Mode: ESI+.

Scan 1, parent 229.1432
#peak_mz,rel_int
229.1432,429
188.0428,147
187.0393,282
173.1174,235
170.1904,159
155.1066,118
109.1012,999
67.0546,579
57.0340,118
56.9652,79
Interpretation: Likely formula C12H20O4 ([M+H]+, ion C12H21O4+). (p = 0.93). Retention time: 316 s.
Annotated peaks: m/z 57.0340 C3H5O+ | m/z 67.0546 C5H7+ | m/z 109.1012 C8H13+ | m/z 155.1066 C9H15O2+ | m/z 173.1174 C9H17O3+ | m/z 229.1432 C12H21O4+ precursor

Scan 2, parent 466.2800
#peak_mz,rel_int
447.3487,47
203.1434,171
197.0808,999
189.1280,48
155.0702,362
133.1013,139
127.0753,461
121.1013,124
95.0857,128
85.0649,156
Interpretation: Likely formula C25H36O7 ([M+NH4]+, ion C25H40NO7+). Likely class: Pyrans. (p = 0.98). Retention time: 308 s.
Annotated peaks: m/z 85.0649 C5H9O+ | m/z 95.0857 C7H11+ | m/z 121.1013 C9H13+ | m/z 127.0753 C7H11O2+ | m/z 133.1013 C10H13+ | m/z 155.0702 C8H11O3+ | m/z 189.1280 C13H17O+ | m/z 197.0808 C10H13O4+ | m/z 203.1434 C14H19O+
Ranked candidates for C25H36O7 [M+NH4]+: 0.43 Methyl penicyrone, COc1c(C)c(C(C)(O)C=C(C)C(OC)C(C)=CC2(C)OC(C)C3(C)OC23)oc(=O)c1C | 0.22 Methyl isoverrucosidinol, COc1c(C)c(C(C)(O)C(OC)C(C)=CC(C)=CC2(C)OC(C)C3(C)OC23)oc(=O)c1C | 0.35 none of these

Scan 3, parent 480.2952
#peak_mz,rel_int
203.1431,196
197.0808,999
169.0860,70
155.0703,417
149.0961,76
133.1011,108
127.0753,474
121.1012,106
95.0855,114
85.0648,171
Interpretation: Likely formula C26H38O7 ([M+NH4]+, ion C26H42NO7+). Likely class: Pyrans. (p = 0.98). Retention time: 306 s.
Annotated peaks: m/z 85.0648 C5H9O+ | m/z 95.0855 C7H11+ | m/z 121.1012 C9H13+ | m/z 127.0753 C7H11O2+ | m/z 133.1011 C10H13+ | m/z 149.0961 C10H13O+ | m/z 155.0703 C8H11O3+ | m/z 169.0860 C9H13O3+ | m/z 197.0808 C10H13O4+ | m/z 203.1431 C14H19O+
Ranked candidates for C26H38O7 [M+NH4]+: 0.11 COc1c(C)c(C(C)(O)C=C(C)C(O)C(C)=CC2(C)OC(C)C3(C)C(C)OC23)oc(=O)c1C (in silico) | 0.89 none of these

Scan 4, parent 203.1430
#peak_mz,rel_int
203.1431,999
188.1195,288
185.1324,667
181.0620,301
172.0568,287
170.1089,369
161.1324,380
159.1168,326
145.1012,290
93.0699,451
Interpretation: Composition C14H19O+; not identified further. (p = 0.99). Retention time: 305 s.
Annotated peaks: m/z 93.0699 C7H9+ | m/z 145.1012 C11H13+ | m/z 159.1168 C12H15+ | m/z 161.1324 C12H17+ | m/z 170.1089 C13H14+• | m/z 185.1324 C14H17+ | m/z 188.1195 C13H16O+• | m/z 203.1431 C14H19O+ precursor

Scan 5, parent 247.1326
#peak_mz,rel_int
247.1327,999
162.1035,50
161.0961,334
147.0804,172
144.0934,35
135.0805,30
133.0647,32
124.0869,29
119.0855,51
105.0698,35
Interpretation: Composition C15H19O3+; not identified further. (p = 1.00). Retention time: 299 s.
Annotated peaks: m/z 105.0698 C8H9+ | m/z 119.0855 C9H11+ | m/z 133.0647 C9H9O+ | m/z 135.0805 C9H11O+ | m/z 144.0934 C11H12+• | m/z 147.0804 C10H11O+ | m/z 161.0961 C11H13O+ | m/z 162.1035 C11H14O+• | m/z 247.1327 C15H19O3+ precursor

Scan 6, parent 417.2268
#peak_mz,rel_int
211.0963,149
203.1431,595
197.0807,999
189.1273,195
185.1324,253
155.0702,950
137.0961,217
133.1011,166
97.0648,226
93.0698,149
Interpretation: Composition C24H33O6+; not identified further. (p = 1.00). Retention time: 307 s.
Annotated peaks: m/z 93.0698 C7H9+ | m/z 97.0648 C6H9O+ | m/z 133.1011 C10H13+ | m/z 137.0961 C9H13O+ | m/z 155.0702 C8H11O3+ | m/z 185.1324 C14H17+ | m/z 189.1273 C13H17O+ | m/z 197.0807 C10H13O4+ | m/z 203.1431 C14H19O+ | m/z 211.0963 C11H15O4+

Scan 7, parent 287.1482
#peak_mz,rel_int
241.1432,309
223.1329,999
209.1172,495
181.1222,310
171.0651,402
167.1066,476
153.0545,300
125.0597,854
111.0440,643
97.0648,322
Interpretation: C14H22O6, seen as [M+H]+. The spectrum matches methyl 2-ethyl-4-[(3R,4R,5S)-5-hydroxy-4,5-dimethyl-2-oxooxolan-3-yl]-2-methyl-3-oxobutanoate, CCC(C)(C(=O)CC1C(=O)OC(C)(O)C1C)C(=O)OC (MSI level 2). Compound class: Lipids and lipid-like molecules > Fatty Acyls. Retention time: 291 s.
Annotated peaks: m/z 97.0648 C6H9O+ | m/z 111.0440 C6H7O2+ | m/z 125.0597 C7H9O2+ | m/z 153.0545 C8H9O3+ | m/z 167.1066 C10H15O2+ | m/z 171.0651 C8H11O4+ (piece *C(=O)CC1C(=O)OC(C)(O)C1C) | m/z 181.1222 C11H17O2+ | m/z 209.1172 C12H17O3+ | m/z 223.1329 C13H19O3+ | m/z 241.1432 C13H21O4+

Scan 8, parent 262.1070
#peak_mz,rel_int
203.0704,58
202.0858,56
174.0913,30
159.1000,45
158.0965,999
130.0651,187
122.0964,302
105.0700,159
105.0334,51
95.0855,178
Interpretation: Composition C14H16NO4+; not identified further. (p = 0.97). Retention time: 324 s.
Annotated peaks: m/z 95.0855 C7H11+ | m/z 105.0334 C7H5O+ | m/z 105.0700 C8H9+ | m/z 122.0964 C8H12N+ | m/z 130.0651 C9H8N+ | m/z 158.0965 C11H12N+ | m/z 202.0858 C12H12NO2+ | m/z 203.0704 C12H11O3+

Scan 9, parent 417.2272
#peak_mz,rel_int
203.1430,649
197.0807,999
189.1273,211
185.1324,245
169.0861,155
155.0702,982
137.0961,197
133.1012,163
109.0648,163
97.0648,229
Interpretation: Composition C24H33O6+; not identified further. (p = 1.00). Retention time: 296 s.
Annotated peaks: m/z 97.0648 C6H9O+ | m/z 109.0648 C7H9O+ | m/z 133.1012 C10H13+ | m/z 137.0961 C9H13O+ | m/z 155.0702 C8H11O3+ | m/z 169.0861 C9H13O3+ | m/z 185.1324 C14H17+ | m/z 189.1273 C13H17O+ | m/z 197.0807 C10H13O4+ | m/z 203.1430 C14H19O+

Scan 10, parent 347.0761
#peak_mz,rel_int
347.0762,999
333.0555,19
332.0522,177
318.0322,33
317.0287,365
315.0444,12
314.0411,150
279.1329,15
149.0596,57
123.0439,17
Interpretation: Composition C17H15O8+; not identified further. Likely class: Flavonoids. (p = 1.00). Retention time: 278 s.
Annotated peaks: m/z 123.0439 C7H7O2+ | m/z 149.0596 C9H9O2+ | m/z 314.0411 C16H10O7+• | m/z 317.0287 C15H9O8+ | m/z 332.0522 C16H12O8+• | m/z 347.0762 C17H15O8+ precursor

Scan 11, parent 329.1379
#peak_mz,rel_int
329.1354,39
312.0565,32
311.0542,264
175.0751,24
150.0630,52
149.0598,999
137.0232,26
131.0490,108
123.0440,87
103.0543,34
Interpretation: Formula C19H20O5, ion [M+H]+. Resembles hirsutanone (C(=CCCc1ccc(O)c(O)c1)C(=O)CCc1ccc(O)c(O)c1) but not peak for peak; possibly an isomer. Belongs to Phenylpropanoids and polyketides > Diarylheptanoids. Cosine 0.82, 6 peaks. Retention time: 279 s.
Annotated peaks: m/z 103.0543 C8H7+ | m/z 123.0440 C7H7O2+ | m/z 131.0490 C9H7O+ | m/z 149.0598 C9H9O2+ | m/z 175.0751 C11H11O2+ | m/z 329.1354 C19H21O5+ precursor

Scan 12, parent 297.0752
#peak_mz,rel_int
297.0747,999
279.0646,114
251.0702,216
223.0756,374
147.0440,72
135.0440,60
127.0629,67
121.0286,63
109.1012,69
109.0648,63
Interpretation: Likely formula C17H12O5 ([M+H]+, ion C17H13O5+). (p = 0.71). Retention time: 309 s.
Annotated peaks: m/z 121.0286 C7H5O2+ | m/z 135.0440 C8H7O2+ | m/z 147.0440 C9H7O2+ | m/z 223.0756 C15H11O2+ | m/z 251.0702 C16H11O3+ | m/z 279.0646 C17H11O4+ | m/z 297.0747 C17H13O5+ precursor

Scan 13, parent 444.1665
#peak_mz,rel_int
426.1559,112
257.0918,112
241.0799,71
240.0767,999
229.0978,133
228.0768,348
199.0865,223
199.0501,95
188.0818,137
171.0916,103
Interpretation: Likely formula C24H21N5O4 ([M+H]+, ion C24H22N5O4+). Likely class: Diazanaphthalenes. (p = 0.98). Retention time: 320 s.
Annotated peaks: m/z 171.0916 C11H11N2+ | m/z 188.0818 C10H10N3O+ | m/z 199.0501 C11H7N2O2+ | m/z 199.0865 C12H11N2O+ | m/z 228.0768 C12H10N3O2+ | m/z 229.0978 C13H13N2O2+ | m/z 240.0767 C13H10N3O2+ | m/z 257.0918 C14H13N2O3+ | m/z 426.1559 C24H20N5O3+

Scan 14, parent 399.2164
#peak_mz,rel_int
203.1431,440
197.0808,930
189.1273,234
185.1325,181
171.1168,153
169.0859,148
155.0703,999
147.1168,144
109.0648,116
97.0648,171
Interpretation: Composition C24H31O5+; not identified further. Likely class: Fatty Acyls. (p = 1.00). Retention time: 306 s.
Annotated peaks: m/z 97.0648 C6H9O+ | m/z 109.0648 C7H9O+ | m/z 147.1168 C11H15+ | m/z 155.0703 C8H11O3+ | m/z 169.0859 C9H13O3+ | m/z 171.1168 C13H15+ | m/z 185.1325 C14H17+ | m/z 189.1273 C13H17O+ | m/z 197.0808 C10H13O4+ | m/z 203.1431 C14H19O+
Ranked candidates: 0.22 Penicyrone B, COc1c(C)c(C(C)(O)C=C(C)C(O)C(C)=CC2(C)OC(C)C3(C)OC23)oc(=O)c1C as [M+H-2H2O]+ | 0.19 Verrucosidin, COc1c(C)c(C2(C)OC2C(C)=CC(C)=CC2(C)OC(C)C3(C)OC23)oc(=O)c1C as [M+H-H2O]+ | 0.16 Verrucosidinol, COc1c(C)c(C(C)(O)C(O)C(C)=CC(C)=CC2(C)OC(C)C3(C)OC23)oc(=O)c1C as [M+H-2H2O]+ | 0.43 none of these

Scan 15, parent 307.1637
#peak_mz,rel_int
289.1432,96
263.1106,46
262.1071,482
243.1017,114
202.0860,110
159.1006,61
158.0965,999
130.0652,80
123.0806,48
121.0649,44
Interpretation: Composition C16H23N2O4+; not identified further. (p = 0.96). Retention time: 311 s.
Annotated peaks: m/z 121.0649 C8H9O+ | m/z 123.0806 C8H11O+ | m/z 130.0652 C9H8N+ | m/z 158.0965 C11H12N+ | m/z 202.0860 C12H12NO2+ | m/z 243.1017 C15H15O3+ | m/z 262.1071 C14H16NO4+

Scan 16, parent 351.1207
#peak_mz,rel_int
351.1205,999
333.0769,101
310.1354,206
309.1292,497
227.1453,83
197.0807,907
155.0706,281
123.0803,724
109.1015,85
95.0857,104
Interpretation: Composition C19H20NaO5+; not identified further. This ion alone may not settle the call. (p = 0.97). Retention time: 292 s.
Annotated peaks: m/z 95.0857 C7H11+ | m/z 109.1015 C8H13+ | m/z 123.0803 C8H11O+ | m/z 155.0706 C8H11O3+ | m/z 197.0807 C10H13O4+ | m/z 351.1205 C19H20NaO5+ precursor

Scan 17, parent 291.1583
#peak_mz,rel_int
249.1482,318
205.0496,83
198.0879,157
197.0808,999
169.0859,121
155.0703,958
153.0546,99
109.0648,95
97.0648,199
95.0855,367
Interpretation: Composition C17H23O4+; not identified further. Likely class: Pyrans. (p = 0.94). Retention time: 305 s.
Annotated peaks: m/z 95.0855 C7H11+ | m/z 97.0648 C6H9O+ | m/z 109.0648 C7H9O+ | m/z 153.0546 C8H9O3+ | m/z 155.0703 C8H11O3+ | m/z 169.0859 C9H13O3+ | m/z 197.0808 C10H13O4+ | m/z 198.0879 C10H14O4+• | m/z 205.0496 C11H9O4+ | m/z 249.1482 C15H21O3+

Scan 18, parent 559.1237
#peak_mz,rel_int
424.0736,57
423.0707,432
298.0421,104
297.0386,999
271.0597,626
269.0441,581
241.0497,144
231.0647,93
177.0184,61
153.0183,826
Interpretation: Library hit: Garcinia biflavonoid 1; C30H22O11; [M+H]+; O=C1c2c(O)cc(O)c(C3C(=O)c4c(O)cc(O)cc4OC3c3ccc(O)cc3)c2OC(c2ccc(O)cc2)C1O. The isomer O=C1CC(c2ccc(O)cc2)Oc2c1c(O)cc(O)c2C1C(=O)c2c(O)cc(O)cc2OC1c1ccc(O)c(O)c1 fits about as well. Belongs to Phenylpropanoids and polyketides > Flavonoids. Retention time: 295 s.
Annotated peaks: m/z 153.0183 C7H5O4+ | m/z 177.0184 C9H5O4+ | m/z 231.0647 C13H11O4+ | m/z 241.0497 C14H9O4+ | m/z 269.0441 C15H9O5+ | m/z 271.0597 C15H11O5+ | m/z 297.0386 C16H9O6+ | m/z 423.0707 C22H15O9+

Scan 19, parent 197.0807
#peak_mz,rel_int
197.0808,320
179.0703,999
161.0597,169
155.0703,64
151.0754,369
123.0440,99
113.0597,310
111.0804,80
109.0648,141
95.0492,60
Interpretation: Composition C10H13O4+; not identified further. Possibly formed in the source. (p = 1.00). Retention time: 315 s.
Annotated peaks: m/z 95.0492 C6H7O+ | m/z 109.0648 C7H9O+ | m/z 111.0804 C7H11O+ | m/z 113.0597 C6H9O2+ | m/z 123.0440 C7H7O2+ | m/z 151.0754 C9H11O2+ | m/z 155.0703 C8H11O3+ | m/z 161.0597 C10H9O2+ | m/z 179.0703 C10H11O3+ | m/z 197.0808 C10H13O4+ precursor

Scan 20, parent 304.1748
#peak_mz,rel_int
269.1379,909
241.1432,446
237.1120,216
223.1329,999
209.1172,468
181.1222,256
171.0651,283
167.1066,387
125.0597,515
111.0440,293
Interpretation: Putatively methyl 2-ethyl-4-[(3R,4R,5S)-5-hydroxy-4,5-dimethyl-2-oxooxolan-3-yl]-2-methyl-3-oxobutanoate (C14H22O6, [M+NH4]+): CCC(C)(C(=O)CC1C(=O)OC(C)(O)C1C)C(=O)OC. Compound class: Lipids and lipid-like molecules > Fatty Acyls. Retention time: 300 s.
Annotated peaks: m/z 111.0440 C6H7O2+ | m/z 125.0597 C7H9O2+ | m/z 167.1066 C10H15O2+ | m/z 171.0651 C8H11O4+ (piece *C(=O)CC1C(=O)OC(C)(O)C1C) | m/z 181.1222 C11H17O2+ | m/z 209.1172 C12H17O3+ | m/z 223.1329 C13H19O3+ | m/z 237.1120 C13H17O4+ | m/z 241.1432 C13H21O4+ | m/z 269.1379 C14H21O5+

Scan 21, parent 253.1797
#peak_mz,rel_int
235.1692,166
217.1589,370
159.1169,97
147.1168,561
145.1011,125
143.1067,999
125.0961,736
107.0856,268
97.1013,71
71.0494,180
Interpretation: Composition C15H25O3+; not identified further. (p = 1.00). Retention time: 318 s.
Annotated peaks: m/z 71.0494 C4H7O+ | m/z 97.1013 C7H13+ | m/z 107.0856 C8H11+ | m/z 125.0961 C8H13O+ | m/z 143.1067 C8H15O2+ | m/z 147.1168 C11H15+ | m/z 159.1169 C12H15+ | m/z 217.1589 C15H21O+ | m/z 235.1692 C15H23O2+

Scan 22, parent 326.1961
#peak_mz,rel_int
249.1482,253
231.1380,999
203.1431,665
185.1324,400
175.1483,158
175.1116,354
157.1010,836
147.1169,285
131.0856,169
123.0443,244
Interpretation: Composition C17H28NO5+; not identified further. Likely class: Prenol lipids. (p = 1.00). Retention time: 299 s.
Annotated peaks: m/z 123.0443 C7H7O2+ | m/z 131.0856 C10H11+ | m/z 147.1169 C11H15+ | m/z 157.1010 C12H13+ | m/z 175.1116 C12H15O+ | m/z 175.1483 C13H19+ | m/z 185.1324 C14H17+ | m/z 203.1431 C14H19O+ | m/z 231.1380 C15H19O2+ | m/z 249.1482 C15H21O3+

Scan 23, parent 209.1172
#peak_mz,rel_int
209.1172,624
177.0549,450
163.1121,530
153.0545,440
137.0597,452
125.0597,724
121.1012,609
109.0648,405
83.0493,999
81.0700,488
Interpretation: Composition C12H17O3+; not identified further. (p = 1.00). Retention time: 289 s.
Annotated peaks: m/z 81.0700 C6H9+ | m/z 83.0493 C5H7O+ | m/z 109.0648 C7H9O+ | m/z 121.1012 C9H13+ | m/z 125.0597 C7H9O2+ | m/z 137.0597 C8H9O2+ | m/z 153.0545 C8H9O3+ | m/z 163.1121 C11H15O+ | m/z 209.1172 C12H17O3+ precursor

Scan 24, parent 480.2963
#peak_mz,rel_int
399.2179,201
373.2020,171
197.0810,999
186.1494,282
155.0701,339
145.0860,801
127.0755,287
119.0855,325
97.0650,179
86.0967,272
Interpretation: Composition C26H42NO7+; not identified further. (p = 0.96). Retention time: 322 s.
Annotated peaks: m/z 97.0650 C6H9O+ | m/z 119.0855 C9H11+ | m/z 127.0755 C7H11O2+ | m/z 145.0860 C7H13O3+ | m/z 155.0701 C8H11O3+ | m/z 186.1494 C10H20NO2+ | m/z 197.0810 C10H13O4+ | m/z 399.2179 C24H31O5+

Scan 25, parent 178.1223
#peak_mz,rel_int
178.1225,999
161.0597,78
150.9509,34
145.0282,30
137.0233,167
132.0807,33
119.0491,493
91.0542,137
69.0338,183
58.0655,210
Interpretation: Likely formula C11H15NO ([M+H]+, ion C11H16NO+). (p = 0.92). Retention time: 284 s.
Annotated peaks: m/z 58.0655 C3H8N+ | m/z 69.0338 C4H5O+ | m/z 91.0542 C7H7+ | m/z 119.0491 C8H7O+ | m/z 132.0807 C9H10N+ | m/z 178.1225 C11H16NO+ precursor

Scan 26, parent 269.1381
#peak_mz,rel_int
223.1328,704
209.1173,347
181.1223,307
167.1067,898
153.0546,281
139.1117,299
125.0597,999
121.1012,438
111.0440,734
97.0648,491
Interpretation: Composition C14H21O5+; not identified further. (p = 1.00). Retention time: 286 s.
Annotated peaks: m/z 97.0648 C6H9O+ | m/z 111.0440 C6H7O2+ | m/z 121.1012 C9H13+ | m/z 125.0597 C7H9O2+ | m/z 139.1117 C9H15O+ | m/z 153.0546 C8H9O3+ | m/z 167.1067 C10H15O2+ | m/z 181.1223 C11H17O2+ | m/z 209.1173 C12H17O3+ | m/z 223.1328 C13H19O3+

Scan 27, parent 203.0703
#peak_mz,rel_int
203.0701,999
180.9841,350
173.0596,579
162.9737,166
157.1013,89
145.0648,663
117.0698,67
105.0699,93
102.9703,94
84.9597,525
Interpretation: Composition C12H11O3+; not identified further. (p = 0.97). Retention time: 284 s.
Annotated peaks: m/z 105.0699 C8H9+ | m/z 117.0698 C9H9+ | m/z 145.0648 C10H9O+ | m/z 173.0596 C11H9O2+ | m/z 203.0701 C12H11O3+ precursor

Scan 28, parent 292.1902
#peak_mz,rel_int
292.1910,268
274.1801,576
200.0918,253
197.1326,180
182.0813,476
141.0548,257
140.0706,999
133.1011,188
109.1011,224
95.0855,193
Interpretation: Ion formula probably C17H26NO3+. (p = 0.83). Retention time: 284 s.
Annotated peaks: m/z 95.0855 C7H11+ | m/z 109.1011 C8H13+ | m/z 133.1011 C10H13+ | m/z 140.0706 C7H10NO2+ | m/z 141.0548 C7H9O3+ | m/z 182.0813 C9H12NO3+ | m/z 197.1326 C15H17+ | m/z 274.1801 C17H24NO2+ | m/z 292.1910 C17H26NO3+ precursor

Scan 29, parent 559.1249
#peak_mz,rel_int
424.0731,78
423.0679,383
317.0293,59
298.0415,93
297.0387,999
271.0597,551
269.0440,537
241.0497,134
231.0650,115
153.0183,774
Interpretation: Level 2: Garcinia biflavonoid 1 | C30H22O11 | [M+H]+ | O=C1c2c(O)cc(O)c(C3C(=O)c4c(O)cc(O)cc4OC3c3ccc(O)cc3)c2OC(c2ccc(O)cc2)C1O The spectrum does not separate it from O=C1CC(c2ccc(O)cc2)Oc2c1c(O)cc(O)c2C1C(=O)c2c(O)cc(O)cc2OC1c1ccc(O)c(O)c1. Belongs to Phenylpropanoids and polyketides / Flavonoids. Retention time: 284 s.
Annotated peaks: m/z 153.0183 C7H5O4+ | m/z 231.0650 C13H11O4+ | m/z 241.0497 C14H9O4+ | m/z 269.0440 C15H9O5+ | m/z 271.0597 C15H11O5+ | m/z 297.0387 C16H9O6+ | m/z 317.0293 C15H9O8+

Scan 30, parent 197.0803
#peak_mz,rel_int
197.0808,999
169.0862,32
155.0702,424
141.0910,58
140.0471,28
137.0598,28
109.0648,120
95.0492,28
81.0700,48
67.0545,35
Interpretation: Composition C10H13O4+; not identified further. Likely class: Organooxygen compounds. Possibly formed in the source. (p = 1.00). Retention time: 293 s.
Annotated peaks: m/z 67.0545 C5H7+ | m/z 81.0700 C6H9+ | m/z 95.0492 C6H7O+ | m/z 109.0648 C7H9O+ | m/z 137.0598 C8H9O2+ | m/z 141.0910 C8H13O2+ | m/z 155.0702 C8H11O3+ | m/z 169.0862 C9H13O3+ | m/z 197.0808 C10H13O4+ precursor

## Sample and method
Instrument: Q-Exactive plus
Preparation in this study: Standard mixtures injected at 5 or 25 uL on Q-Exactive Plus; MS1 resolution 17K or 35K; data-dependent MS2 TOP4 or TOP8.
Sample metadata: material: NIH standard mixture; run type: standard; dose: concentration level 1; method: MS1 resolution 17K, TOP8
Dataset: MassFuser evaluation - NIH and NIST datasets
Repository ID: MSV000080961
